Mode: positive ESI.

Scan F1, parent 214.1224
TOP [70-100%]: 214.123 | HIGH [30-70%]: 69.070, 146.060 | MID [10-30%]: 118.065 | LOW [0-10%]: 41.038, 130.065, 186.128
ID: Ion C14H16NO+, likely [M+H]+ of C14H15NO; structure open. Retention 9.0 min.
Peaks:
- m/z 41.038 C3H5+
- m/z 69.070 C5H9+
- m/z 118.065 C8H8N+ loss of C6H8O
- m/z 130.065 C9H8N+ loss of C5H8O
- m/z 146.060 C9H8NO+ loss of C5H8
- m/z 186.128 C13H16N+ loss of CO
- m/z 214.123 precursor

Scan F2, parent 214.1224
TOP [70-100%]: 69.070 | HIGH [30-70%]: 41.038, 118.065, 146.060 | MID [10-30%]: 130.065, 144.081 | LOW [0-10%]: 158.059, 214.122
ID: Ion formula C14H16NO+; adduct and structure open. Class: Indoles and derivatives. Retention 9.0 min.
Peaks:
- m/z 41.038 C3H5+
- m/z 69.070 C5H9+
- m/z 118.065 C8H8N+ loss of C6H8O
- m/z 130.065 C9H8N+ loss of C5H8O
- m/z 144.081 C10H10N+ loss of C4H6O
- m/z 146.060 C9H8NO+ loss of C5H8
- m/z 158.059 C10H8NO+ loss of C4H8
- m/z 214.122 precursor

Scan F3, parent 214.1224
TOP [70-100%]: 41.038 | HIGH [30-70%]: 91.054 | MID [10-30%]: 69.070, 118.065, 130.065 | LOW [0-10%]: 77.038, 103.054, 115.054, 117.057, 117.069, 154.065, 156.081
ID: Ion formula C14H16NO+; adduct and structure open. Class: Indoles and derivatives. Retention 9.0 min.
Peaks:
- m/z 41.038 C3H5+
- m/z 69.070 C5H9+
- m/z 77.038 C6H5+
- m/z 91.054 C7H7+
- m/z 103.054 C8H7+
- m/z 115.054 C9H7+ loss of C5H9NO
- m/z 117.069 C9H9+ loss of C5H7NO
- m/z 118.065 C8H8N+ loss of C6H8O
- m/z 130.065 C9H8N+ loss of C5H8O
- m/z 154.065 C11H8N+ loss of C3H8O
- m/z 156.081 C11H10N+ loss of C3H6O

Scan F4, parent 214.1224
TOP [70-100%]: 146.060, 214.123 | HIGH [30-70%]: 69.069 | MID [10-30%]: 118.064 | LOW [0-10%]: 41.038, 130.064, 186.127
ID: Ion C14H16NO+, likely [M+H]+ of C14H15NO; structure open. Retention 9.1 min.
Peaks:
- m/z 41.038 C3H5+
- m/z 69.069 C5H9+
- m/z 118.064 C8H8N+ loss of C6H8O
- m/z 130.064 C9H8N+ loss of C5H8O
- m/z 146.060 C9H8NO+ loss of C5H8
- m/z 186.127 C13H16N+ loss of CO
- m/z 214.123 precursor

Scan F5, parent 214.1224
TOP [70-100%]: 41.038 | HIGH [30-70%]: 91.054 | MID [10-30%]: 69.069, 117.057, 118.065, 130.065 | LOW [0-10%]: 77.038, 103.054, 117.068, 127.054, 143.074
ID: Ion formula C14H16NO+; adduct and structure open. Class: Indoles and derivatives. Retention 9.1 min.
Peaks:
- m/z 41.038 C3H5+
- m/z 69.069 C5H9+
- m/z 77.038 C6H5+
- m/z 91.054 C7H7+
- m/z 103.054 C8H7+
- m/z 117.057 C8H7N+•
- m/z 118.065 C8H8N+ loss of C6H8O
- m/z 127.054 C10H7+ loss of C4H9NO
- m/z 130.065 C9H8N+ loss of C5H8O

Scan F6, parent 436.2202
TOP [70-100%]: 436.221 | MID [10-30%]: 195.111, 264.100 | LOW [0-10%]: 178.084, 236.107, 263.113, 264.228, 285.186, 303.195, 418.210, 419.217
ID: Unassigned. Retention 9.1 min.

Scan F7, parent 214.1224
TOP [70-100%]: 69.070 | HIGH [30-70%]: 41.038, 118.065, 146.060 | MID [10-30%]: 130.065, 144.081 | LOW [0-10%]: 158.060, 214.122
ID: Ion C14H16NO+, likely [M+H]+ of C14H15NO; structure open. Class: Indoles and derivatives. Retention 9.1 min.
Peaks:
- m/z 41.038 C3H5+
- m/z 69.070 C5H9+
- m/z 118.065 C8H8N+ loss of C6H8O
- m/z 130.065 C9H8N+ loss of C5H8O
- m/z 144.081 C10H10N+ loss of C4H6O
- m/z 146.060 C9H8NO+ loss of C5H8
- m/z 158.060 C10H8NO+ loss of C4H8
- m/z 214.122 precursor
Possible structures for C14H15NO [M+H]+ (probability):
- 6-(3-methylbut-2-enyl)-1H-indole-3-carbaldehyde, CC(C)=CCc1ccc2c(C=O)c[nH]c2c1, p=24%
- 2-(2-methyl-3-en-2-yl)-1H-indole-3-carbaldehyde, C=CC(C)(C)c1[nH]c2ccccc2c1C=O, p=13%
- 3-(2-methylbut-3-en-2-yl)-1H-indole-5-carbaldehyde, C=CC(C)(C)c1c[nH]c2ccc(C=O)cc12, p=4%
- none of these, p=59%

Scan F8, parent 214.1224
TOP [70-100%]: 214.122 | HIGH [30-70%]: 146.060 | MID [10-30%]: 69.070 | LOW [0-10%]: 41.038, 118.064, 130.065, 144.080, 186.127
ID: Ion formula C14H16NO+; adduct and structure open. Class: Indoles and derivatives. Retention 9.1 min.
Peaks:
- m/z 41.038 C3H5+
- m/z 69.070 C5H9+
- m/z 118.064 C8H8N+ loss of C6H8O
- m/z 130.065 C9H8N+ loss of C5H8O
- m/z 144.080 C10H10N+ loss of C4H6O
- m/z 146.060 C9H8NO+ loss of C5H8
- m/z 186.127 C13H16N+ loss of CO
- m/z 214.122 precursor

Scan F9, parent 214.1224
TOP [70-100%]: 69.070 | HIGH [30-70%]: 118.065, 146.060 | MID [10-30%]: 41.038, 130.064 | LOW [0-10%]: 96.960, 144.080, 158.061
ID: Ion formula C14H16NO+; adduct and structure open. Retention 9.1 min.
Peaks:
- m/z 41.038 C3H5+
- m/z 69.070 C5H9+
- m/z 118.065 C8H8N+ loss of C6H8O
- m/z 130.064 C9H8N+ loss of C5H8O
- m/z 144.080 C10H10N+ loss of C4H6O
- m/z 146.060 C9H8NO+ loss of C5H8

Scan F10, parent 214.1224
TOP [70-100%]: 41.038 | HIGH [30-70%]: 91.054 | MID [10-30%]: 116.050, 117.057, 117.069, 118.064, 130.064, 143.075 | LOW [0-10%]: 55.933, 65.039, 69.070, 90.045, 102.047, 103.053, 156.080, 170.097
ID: Ion C14H16NO+, likely [M+H]+ of C14H15NO; structure open. Retention 9.1 min.
Peaks:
- m/z 41.038 C3H5+
- m/z 65.039 C5H5+
- m/z 69.070 C5H9+
- m/z 91.054 C7H7+
- m/z 103.053 C8H7+
- m/z 117.057 C8H7N+•
- m/z 117.069 C9H9+ loss of C5H7NO
- m/z 118.064 C8H8N+ loss of C6H8O
- m/z 130.064 C9H8N+ loss of C5H8O
- m/z 156.080 C11H10N+ loss of C3H6O
- m/z 170.097 C12H12N+ loss of C2H4O
Possible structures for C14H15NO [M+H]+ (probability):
- 6-(3-methylbut-2-enyl)-1H-indole-3-carbaldehyde, CC(C)=CCc1ccc2c(C=O)c[nH]c2c1, p=11%
- 1-(3-methylbut-2-enyl)indole-3-carbaldehyde, CC(C)=CCn1cc(C=O)c2ccccc21, p=8%
- none of these, p=81%

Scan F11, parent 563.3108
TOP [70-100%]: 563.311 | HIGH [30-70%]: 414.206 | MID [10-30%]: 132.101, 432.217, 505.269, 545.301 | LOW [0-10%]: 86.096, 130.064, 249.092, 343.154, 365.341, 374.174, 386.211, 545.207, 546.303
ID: Ion C33H43N2O6+, likely [M+H]+ of C33H42N2O6; structure open. Class: Naphthopyrans. Retention 9.1 min.
Peaks:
- m/z 86.096 C5H12N+
- m/z 130.064 C9H8N+
- m/z 132.101 C6H14NO2+
- m/z 343.154 C20H23O5+
- m/z 374.174 C24H24NO3+
- m/z 386.211 C26H28NO2+
- m/z 414.206 C27H28NO3+
- m/z 432.217 C27H30NO4+
- m/z 505.269 C30H37N2O5+ loss of C3H6O
- m/z 545.301 C33H41N2O5+ loss of H2O
- m/z 563.311 precursor

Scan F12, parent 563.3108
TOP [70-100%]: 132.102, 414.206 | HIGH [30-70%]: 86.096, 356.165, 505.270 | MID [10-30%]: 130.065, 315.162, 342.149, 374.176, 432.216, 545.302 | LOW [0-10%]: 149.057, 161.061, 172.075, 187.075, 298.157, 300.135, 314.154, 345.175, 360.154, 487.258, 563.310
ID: Ion C33H43N2O6+, likely [M+H]+ of C33H42N2O6; structure open. Retention 9.1 min.
Peaks:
- m/z 86.096 C5H12N+
- m/z 130.065 C9H8N+
- m/z 132.102 C6H14NO2+
- m/z 172.075 C11H10NO+
- m/z 187.075 C12H11O2+
- m/z 314.154 C22H20NO+
- m/z 315.162 C22H21NO+•
- m/z 356.165 C24H22NO2+
- m/z 374.176 C24H24NO3+
- m/z 414.206 C27H28NO3+
- m/z 432.216 C27H30NO4+
- m/z 487.258 C30H35N2O4+ loss of C3H8O2
- m/z 505.270 C30H37N2O5+ loss of C3H6O
- m/z 563.310 precursor

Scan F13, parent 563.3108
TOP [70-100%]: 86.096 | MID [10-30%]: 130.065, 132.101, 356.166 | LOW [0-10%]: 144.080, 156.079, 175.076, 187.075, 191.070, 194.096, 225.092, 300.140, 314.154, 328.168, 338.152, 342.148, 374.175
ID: Ion C33H43N2O6+, likely [M+H]+ of C33H42N2O6; structure open. Class: Naphthopyrans. Retention 9.1 min.
Peaks:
- m/z 86.096 C5H12N+
- m/z 130.065 C9H8N+
- m/z 132.101 C6H14NO2+
- m/z 144.080 C10H10N+
- m/z 175.076 C11H11O2+
- m/z 187.075 C12H11O2+
- m/z 191.070 C11H11O3+
- m/z 194.096 C14H12N+
- m/z 314.154 C22H20NO+
- m/z 328.168 C23H22NO+
- m/z 342.148 C23H20NO2+
- m/z 374.175 C24H24NO3+

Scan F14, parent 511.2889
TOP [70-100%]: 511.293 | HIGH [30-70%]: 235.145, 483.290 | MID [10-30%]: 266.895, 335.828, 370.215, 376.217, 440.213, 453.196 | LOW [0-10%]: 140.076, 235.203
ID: Unassigned. Retention 9.1 min.

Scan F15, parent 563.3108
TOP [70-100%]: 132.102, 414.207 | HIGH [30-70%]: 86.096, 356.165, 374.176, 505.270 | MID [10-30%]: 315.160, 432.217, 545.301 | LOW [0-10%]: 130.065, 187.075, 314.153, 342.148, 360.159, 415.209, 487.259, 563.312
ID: Ion C33H43N2O6+, likely [M+H]+ of C33H42N2O6; structure open. Class: Naphthopyrans. Retention 9.1 min.
Peaks:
- m/z 86.096 C5H12N+
- m/z 130.065 C9H8N+
- m/z 132.102 C6H14NO2+
- m/z 187.075 C12H11O2+
- m/z 314.153 C22H20NO+
- m/z 315.160 C22H21NO+•
- m/z 342.148 C23H20NO2+
- m/z 356.165 C24H22NO2+
- m/z 360.159 C23H22NO3+
- m/z 414.207 C27H28NO3+
- m/z 432.217 C27H30NO4+
- m/z 487.259 C30H35N2O4+ loss of C3H8O2
- m/z 505.270 C30H37N2O5+ loss of C3H6O
- m/z 545.301 C33H41N2O5+ loss of H2O
- m/z 563.312 precursor

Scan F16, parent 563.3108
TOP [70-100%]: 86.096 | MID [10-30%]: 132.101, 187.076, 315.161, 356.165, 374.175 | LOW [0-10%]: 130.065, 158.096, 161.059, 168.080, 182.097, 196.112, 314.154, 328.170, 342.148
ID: Ion C33H43N2O6+, likely [M+H]+ of C33H42N2O6; structure open. Class: Naphthopyrans. Retention 9.1 min.
Peaks:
- m/z 86.096 C5H12N+
- m/z 130.065 C9H8N+
- m/z 132.101 C6H14NO2+
- m/z 158.096 C11H12N+
- m/z 161.059 C10H9O2+
- m/z 168.080 C12H10N+
- m/z 182.097 C13H12N+
- m/z 187.076 C12H11O2+
- m/z 196.112 C14H14N+
- m/z 314.154 C22H20NO+
- m/z 315.161 C22H21NO+•
- m/z 342.148 C23H20NO2+
- m/z 356.165 C24H22NO2+
- m/z 374.175 C24H24NO3+

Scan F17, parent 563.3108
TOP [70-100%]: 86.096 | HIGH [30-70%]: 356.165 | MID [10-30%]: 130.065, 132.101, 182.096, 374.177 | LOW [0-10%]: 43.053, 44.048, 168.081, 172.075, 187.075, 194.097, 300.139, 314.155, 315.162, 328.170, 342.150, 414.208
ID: Ion C33H43N2O6+, likely [M+H]+ of C33H42N2O6; structure open. Class: Naphthopyrans. Retention 9.2 min.
Peaks:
- m/z 43.053 C3H7+
- m/z 44.048 C2H6N+
- m/z 86.096 C5H12N+
- m/z 130.065 C9H8N+
- m/z 132.101 C6H14NO2+
- m/z 168.081 C12H10N+
- m/z 172.075 C11H10NO+
- m/z 182.096 C13H12N+
- m/z 187.075 C12H11O2+
- m/z 328.170 C23H22NO+
- m/z 356.165 C24H22NO2+

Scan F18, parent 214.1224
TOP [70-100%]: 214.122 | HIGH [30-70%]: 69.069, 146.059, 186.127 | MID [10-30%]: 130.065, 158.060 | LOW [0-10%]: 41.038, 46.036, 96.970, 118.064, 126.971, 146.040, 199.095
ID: Ion formula C14H16NO+; adduct and structure open. Retention 9.2 min.
Peaks:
- m/z 41.038 C3H5+
- m/z 69.069 C5H9+
- m/z 118.064 C8H8N+ loss of C6H8O
- m/z 130.065 C9H8N+ loss of C5H8O
- m/z 146.059 C9H8NO+ loss of C5H8
- m/z 158.060 C10H8NO+ loss of C4H8
- m/z 186.127 C13H16N+ loss of CO
- m/z 214.122 precursor

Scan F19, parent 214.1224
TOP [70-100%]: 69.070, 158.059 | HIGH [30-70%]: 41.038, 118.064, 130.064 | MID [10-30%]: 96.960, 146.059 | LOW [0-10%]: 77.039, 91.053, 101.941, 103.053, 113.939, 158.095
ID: Ion C14H16NO+, likely [M+H]+ of C14H15NO; structure open. Class: Indoles and derivatives. Retention 9.2 min.
Peaks:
- m/z 41.038 C3H5+
- m/z 69.070 C5H9+
- m/z 77.039 C6H5+
- m/z 118.064 C8H8N+ loss of C6H8O
- m/z 130.064 C9H8N+ loss of C5H8O
- m/z 146.059 C9H8NO+ loss of C5H8
- m/z 158.059 C10H8NO+ loss of C4H8
Possible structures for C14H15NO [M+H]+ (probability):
- 6-(3-methylbut-2-enyl)-1H-indole-3-carbaldehyde, CC(C)=CCc1ccc2c(C=O)c[nH]c2c1, p=24%
- 2-(2-methyl-3-en-2-yl)-1H-indole-3-carbaldehyde, C=CC(C)(C)c1[nH]c2ccccc2c1C=O, p=13%
- 3-(2-methylbut-3-en-2-yl)-1H-indole-5-carbaldehyde, C=CC(C)(C)c1c[nH]c2ccc(C=O)cc12, p=4%
- none of these, p=59%

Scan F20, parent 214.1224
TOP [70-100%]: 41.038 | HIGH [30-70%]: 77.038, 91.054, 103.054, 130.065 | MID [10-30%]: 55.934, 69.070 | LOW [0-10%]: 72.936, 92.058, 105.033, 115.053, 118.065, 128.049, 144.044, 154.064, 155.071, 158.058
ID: Ion formula C14H16NO+; adduct and structure open. Class: Indoles and derivatives. Retention 9.2 min.
Peaks:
- m/z 41.038 C3H5+
- m/z 69.070 C5H9+
- m/z 77.038 C6H5+
- m/z 91.054 C7H7+
- m/z 103.054 C8H7+
- m/z 105.033 C7H5O+
- m/z 115.053 C9H7+ loss of C5H9NO
- m/z 118.065 C8H8N+ loss of C6H8O
- m/z 128.049 C9H6N+ loss of C5H10O
- m/z 130.065 C9H8N+ loss of C5H8O
- m/z 144.044 C9H6NO+ loss of C5H10
- m/z 154.064 C11H8N+ loss of C3H8O

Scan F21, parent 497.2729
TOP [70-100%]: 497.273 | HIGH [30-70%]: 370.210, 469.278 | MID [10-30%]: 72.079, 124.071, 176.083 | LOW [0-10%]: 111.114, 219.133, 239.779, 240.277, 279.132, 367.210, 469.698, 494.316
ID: No confident match or formula. Retention 9.2 min.

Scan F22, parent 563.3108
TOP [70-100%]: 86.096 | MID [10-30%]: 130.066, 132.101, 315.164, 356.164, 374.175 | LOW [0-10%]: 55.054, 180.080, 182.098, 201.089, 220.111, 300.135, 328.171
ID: Ion C33H43N2O6+, likely [M+H]+ of C33H42N2O6; structure open. Class: Naphthopyrans. Retention 9.2 min.
Peaks:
- m/z 55.054 C4H7+
- m/z 86.096 C5H12N+
- m/z 130.066 C9H8N+
- m/z 132.101 C6H14NO2+
- m/z 180.080 C13H10N+
- m/z 220.111 C16H14N+
- m/z 356.164 C24H22NO2+
- m/z 374.175 C24H24NO3+

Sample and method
Sample origin: Aspergillus section Flavi
Instrument: Agilent Quadrupole Time-of-Flight LC/MS
Medium: Czapek yeast agar (CYA)
Extract: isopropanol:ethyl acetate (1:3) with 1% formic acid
Time: 7 days
Material: agar culture plugs
Study: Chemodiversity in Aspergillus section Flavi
